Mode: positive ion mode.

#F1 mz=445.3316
69.070 23 C5H9+
81.070 38 C6H9+
83.086 23 C6H11+
85.065 54 C5H9O+
95.086 32 C7H11+
107.086 28 C8H11+
109.101 22 C8H13+
121.101 25
123.117 44
137.096 28 C9H13O+
141.127 100 C9H17O+
145.101 23 C11H13+
146.957 35
159.117 24 C12H15+
164.968 90
185.133 47 C14H17+
209.133 43 C16H17+
227.143 35 C16H19O+
245.154 32 C16H21O2+
267.175 31
269.188 24
283.170 39
285.185 62 C19H25O2+ loss of C9H20O2
287.201 46 C19H27O2+ loss of C9H18O2
301.180 23 C19H25O3+ loss of C9H20O
409.315 47
427.277 39
427.319 42
Call: Composition C28H45O4+; not identified further. Class: Steroids and steroid derivatives. (p = 0.93). Retention time: 280 s.

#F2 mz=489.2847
69.070 6 C5H9+
81.070 7 C6H9+
95.086 7 C7H11+
97.065 6 C6H9O+
111.081 9 C7H11O+
121.101 6
137.096 15 C9H13O+
183.117 8 C14H15+
185.096 7 C13H13O+
211.112 7 C15H15O+
213.128 5 C15H17O+
225.128 12 C16H17O+
229.122 13 C15H17O2+
243.138 6 C16H19O2+
269.154 5 C18H21O2+
279.138 5
287.165 17 C18H23O3+
297.149 10 C19H21O3+ loss of C9H20O4
315.160 53 C19H23O4+ loss of C9H18O3
316.192 6
333.170 62 C19H25O5+ loss of C9H16O2
334.173 8
343.191 13 C21H27O4+ loss of C7H14O3
371.185 9 C22H27O5+ loss of C6H14O2
389.196 14 C22H29O6+ loss of C6H12O
453.263 9 C28H37O5+ loss of 2 H2O
471.273 15 C28H39O6+ loss of H2O
489.286 100 C28H41O7+ (precursor)
Call: Composition C28H41O7+; not identified further. (p = 0.99). Retention time: 282 s.

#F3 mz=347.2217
69.070 13 C5H9+
75.044 17 C3H7O2+
81.070 17 C6H9+
93.070 10 C7H9+
95.086 15 C7H11+
97.065 27 C6H9O+
105.070 11 C8H9+
107.086 14 C8H11+
109.065 12 C7H9O+
109.101 25 C8H13+
115.075 69 C6H11O2+
119.086 10 C9H11+
121.101 12
131.086 9 C10H11+
133.101 14 C10H13+
135.117 9 C10H15+
145.101 15 C11H13+
147.117 11 C11H15+
155.107 18 C9H15O2+ loss of C12H16O2
157.101 9 C12H13+ loss of C9H18O4
171.117 9 C13H15+ loss of C8H16O4
173.117 12 C9H17O3+ loss of C12H14O
173.133 10 C13H17+ loss of C8H14O4
189.091 14 C12H13O2+ loss of C9H18O2
191.107 10 C12H15O2+ loss of C9H16O2
311.200 12 C21H27O2+ loss of 2 H2O
329.212 15 C21H29O3+ loss of H2O
347.222 100 C21H31O4+ (precursor)
Call: Composition C21H31O4+; not identified further. (p = 1.00). Retention time: 282 s.

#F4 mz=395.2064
71.049 3 C4H7O+
81.070 3 C6H9+
95.086 7 C7H11+
99.044 3 C5H7O2+
107.086 4 C8H11+
109.101 9 C8H13+
111.081 5 C7H11O+
121.065 8 C8H9O+
121.101 4
123.044 3 C7H7O2+
123.081 6 C8H11O+
137.096 9 C9H13O+
141.055 4 C7H9O3+
149.096 14 C10H13O+
153.055 69 C8H9O3+
154.058 4
177.091 5 C11H13O2+
191.107 5 C12H15O2+
207.138 9 C13H19O2+ loss of C8H12O5
247.133 11 C15H19O3+ loss of C6H12O4
253.195 6 C19H25+ loss of C2H6O7
261.148 6 C16H21O3+ loss of C5H10O4
275.128 62 C16H19O4+ loss of C5H12O3
276.132 6
289.144 5 C17H21O4+ loss of C4H10O3
359.184 3
395.204 100 C21H31O7+ (precursor)
Call: Ion C21H31O7+, likely [M+H]+ of C21H30O7; structure open. (p = 0.93). Retention time: 282 s.
Structure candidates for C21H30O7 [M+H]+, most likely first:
- Emerone C, Cc1oc(=O)c2c(c1C)OC1(C)C(C2)C(C)C(C)(O)OC1C(O)C(=O)C(C)C, p=0.38
- something else, p=0.62

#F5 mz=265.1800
71.086 79 C5H11+ loss of C11H14O3
79.054 10 C6H7+ loss of C10H18O3
91.054 8 C7H7+ loss of C9H18O3
93.070 10 C7H9+ loss of C9H16O3
95.086 8 C7H11+ loss of C9H14O3
99.081 95 C6H11O+ loss of C10H14O2
105.070 37 C8H9+ loss of C8H16O3
107.086 25 C8H11+ loss of C8H14O3
109.065 11 C7H9O+ loss of C9H16O2
109.101 7 C8H13+ loss of C8H12O3
117.070 8 C9H9+ loss of C7H16O3
121.101 47
131.086 32 C10H11+ loss of C6H14O3
133.065 37 C9H9O+ loss of C7H16O2
145.101 9 C11H13+ loss of C5H12O3
147.080 11 C10H11O+ loss of C6H14O2
149.096 34 C10H13O+ loss of C6H12O2
151.075 25 C9H11O2+ loss of C7H14O
165.091 8 C10H13O2+ loss of C6H12O
187.148 18 C14H19+ loss of C2H6O3
201.164 27 C15H21+ loss of CH2O2 + H2O
205.159 10 C14H21O+ loss of C2H4O2
207.102 24 C12H15O3+ loss of C4H10
219.174 44 C15H23O+ loss of CH2O2
229.159 10 C16H21O+ loss of 2 H2O
247.169 100 C16H23O2+ loss of H2O
248.173 9
265.181 15 C16H25O3+ (precursor)
Call: Composition C16H25O3+; not identified further. (p = 1.00). Retention time: 286 s.

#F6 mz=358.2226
69.070 41 C5H9+
81.070 33 C6H9+
83.086 6 C6H11+
85.065 7 C5H9O+
95.086 71 C7H11+
102.055 14 C4H8NO2+
109.065 7 C7H9O+
109.101 30 C8H13+
111.081 5 C7H11O+
119.086 5 C9H11+
121.101 8
123.117 6
137.096 9 C9H13O+
151.148 100 C11H19+
152.152 7
161.132 7 C12H17+ loss of C6H15NO6
179.143 22 C12H19O+ loss of C6H13NO5
197.154 9 C12H21O2+ loss of C6H11NO4
211.169 6 C13H23O2+ loss of C5H9NO4
239.164 5 C14H23O3+ loss of C4H9NO3
257.175 38 C14H25O4+ loss of C4H7NO2
316.212 5 C16H30NO5+ loss of C2H2O
340.212 7 C18H30NO5+ loss of H2O
358.222 37 C18H32NO6+ (precursor)
Call: Ion C18H32NO6+, likely [M+H]+ of C18H31NO6; structure open. Class: Carboxylic acids and derivatives. (p = 0.85). Retention time: 287 s.

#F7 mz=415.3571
71.049 24 C4H7O+
81.070 56 C6H9+
93.070 42 C7H9+
95.086 82 C7H11+
105.070 22 C8H9+
107.086 49 C8H11+
109.101 79 C8H13+
113.096 26 C7H13O+
119.086 33 C9H11+
121.101 100
123.117 33
127.112 33 C8H15O+
133.101 42 C10H13+
135.117 66 C10H15+
147.117 41 C11H15+
149.133 55 C11H17+
153.127 29 C10H17O+
159.117 21 C12H15+
161.133 39 C12H17+
163.148 30 C12H19+
173.133 25 C13H17+
175.148 31 C13H19+
187.148 18 C14H19+
189.164 30 C14H21+
201.164 18 C15H21+
203.180 26 C15H23+
397.346 32 C28H45O+ loss of H2O
415.359 20 C28H47O2+ (precursor)
Call: Level 3: related to the [M+H-H2O]+ ion of 24(S)-hydroxycholesterol, CC(C)C(O)CCC(C)C1CCC2C3CC=C4CC(O)CCC4(C)C3CCC12C, with +CH2O (+30.0106 Da). Ion formula C28H47O2+. Retention time: 288 s.

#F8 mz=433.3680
69.070 13 C5H9+
75.044 14 C3H7O2+
81.070 43 C6H9+
87.044 17 C4H7O2+
93.070 24 C7H9+
95.086 56 C7H11+
105.070 13 C8H9+
107.086 31 C8H11+
109.101 56 C8H13+
119.086 24 C9H11+
121.101 54
123.117 27
127.112 18 C8H15O+
133.101 31 C10H13+
135.117 41 C10H15+
147.117 27 C11H15+
149.133 29 C11H17+
153.127 18 C10H17O+
159.117 15 C12H15+
161.133 21 C12H17+
163.148 20 C12H19+
175.148 16 C13H19+
189.164 17 C14H21+
203.180 17 C15H23+
275.201 68 C18H27O2+ loss of C10H22O
293.211 100 C18H29O3+ loss of C10H20
294.215 13
311.222 29
Call: Composition C28H49O3+; not identified further. (p = 0.98). Retention time: 288 s.

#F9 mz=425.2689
67.054 11 C5H7+
69.070 7 C5H9+
81.070 6 C6H9+
85.065 42 C5H9O+
95.049 6 C6H7O+
95.086 7 C7H11+
107.086 6 C8H11+
113.060 24 C6H9O2+
161.096 7 C11H13O+
169.101 11 C13H13+
173.096 8 C12H13O+
183.117 10 C14H15+
191.107 10 C12H15O2+
195.117 9 C15H15+
209.132 5 C16H17+
210.140 11 C16H18+•
221.133 7 C17H17+
223.148 21 C17H19+
237.164 7 C18H21+ loss of C9H16O4
247.149 8 C19H19+ loss of C8H18O4
265.159 28 C19H21O+ loss of C8H16O3
283.169 100 C19H23O2+ loss of C8H14O2
284.173 12
295.205 7 C21H27O+ loss of C6H10O3
311.201 8 C21H27O2+ loss of C6H10O2
389.246 7
407.256 12
425.264 38 C27H37O4+ (precursor)
Call: Composition C27H37O4+; not identified further. (p = 1.00). Retention time: 289 s.

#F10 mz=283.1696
55.055 4 C4H7+
69.070 7 C5H9+
71.086 4 C5H11+
81.070 3 C6H9+
95.086 5 C7H11+ loss of C12H12O2
97.065 5 C6H9O+ loss of C13H14O
99.081 4 C6H11O+ loss of C13H12O
101.060 4 C5H9O2+ loss of C14H14
107.086 4 C8H11+ loss of C11H12O2
121.101 5
143.086 10 C11H11+ loss of C8H12O2
155.086 4 C12H11+ loss of C7H12O2
169.101 25 C13H13+ loss of C6H10O2
181.101 12 C14H13+ loss of C5H10O2
183.117 24 C14H15+ loss of C5H8O2
195.117 15 C15H15+ loss of C4H8O2
207.117 4 C16H15+ loss of C3H8O2
209.096 7 C15H13O+ loss of C4H10O
209.132 4 C16H17+ loss of C3H6O2
210.140 14 C16H18+•
221.133 9 C17H17+ loss of C2H6O2
223.114 6
223.148 32 C17H19+ loss of C2H4O2
237.164 9 C18H21+ loss of CH2O2
247.148 10 C19H19+ loss of 2 H2O
247.170 9
265.158 27 C19H21O+ loss of H2O
283.169 100 C19H23O2+ (precursor)
Call: Composition C19H23O2+; not identified further. (p = 0.99) Co-elutes with F9, which gives this ion as a fragment: possibly formed in the source. Retention time: 289 s.

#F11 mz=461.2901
67.054 6 C5H7+
85.065 21 C5H9O+
95.049 6 C6H7O+
113.060 20 C6H9O2+
145.101 5 C11H13+
173.096 5 C12H13O+
177.091 6 C11H13O2+
183.117 5 C14H15+
195.117 5 C15H15+
210.140 5
211.148 11 C16H19+
213.164 5 C16H21+
223.148 17 C17H19+
237.164 14 C18H21+
253.159 15 C18H21O+
255.175 14 C18H23O+
265.159 21
271.169 10 C18H23O2+ loss of C9H18O4
273.185 30 C18H25O2+ loss of C9H16O4
283.169 100 C19H23O2+ loss of C8H18O4
284.173 14
301.180 76 C19H25O3+ loss of C8H16O3
302.183 10
385.237 20 C24H33O4+ loss of C3H8O2
425.268 12 C27H37O4+ loss of 2 H2O
443.279 54 C27H39O5+ loss of H2O
444.282 10
461.290 16 C27H41O6+ (precursor)
Call: Composition C27H41O6+; not identified further. (p = 1.00). Retention time: 289 s.

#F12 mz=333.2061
81.070 9 C6H9+
95.086 9 C7H11+
105.070 15 C8H9+
107.086 9 C8H11+
109.101 15 C8H13+
119.086 20 C9H11+
121.101 24
147.080 20 C10H11O+ loss of C10H18O3
147.117 9 C11H15+ loss of C9H14O4
149.096 13 C10H13O+ loss of C10H16O3
165.091 15 C10H13O2+ loss of C10H16O2
171.117 8 C13H15+ loss of C7H14O4
189.128 8 C13H17O+ loss of C7H12O3
195.117 8
213.164 10 C16H21+ loss of C4H8O4
237.164 26 C18H21+ loss of C2H8O4
251.180 9 C19H23+ loss of CH6O4
255.175 14 C18H23O+ loss of C2H6O3
269.190 11 C19H25O+ loss of CH2O2 + H2O
273.185 9 C18H25O2+ loss of C2H4O2
279.175 17 C20H23O+ loss of 3 H2O
287.200 12 C19H27O2+ loss of CH2O2
290.040 12
297.185 40 C20H25O2+ loss of 2 H2O
301.155 18
310.160 14
315.196 28 C20H27O3+ loss of H2O
333.207 100 C20H29O4+ (precursor)
Call: Composition C20H29O4+; not identified further. (p = 1.00). Retention time: 289 s.

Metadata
Source: Alternaria
Instrument: Q Exactive
Preparation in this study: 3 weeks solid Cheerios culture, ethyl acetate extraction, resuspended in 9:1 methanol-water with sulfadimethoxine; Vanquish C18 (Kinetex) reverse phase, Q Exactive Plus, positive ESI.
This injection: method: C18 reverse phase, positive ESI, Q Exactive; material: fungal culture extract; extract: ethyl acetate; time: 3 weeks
Dataset: Chemical and Genetic Fungal Diversity
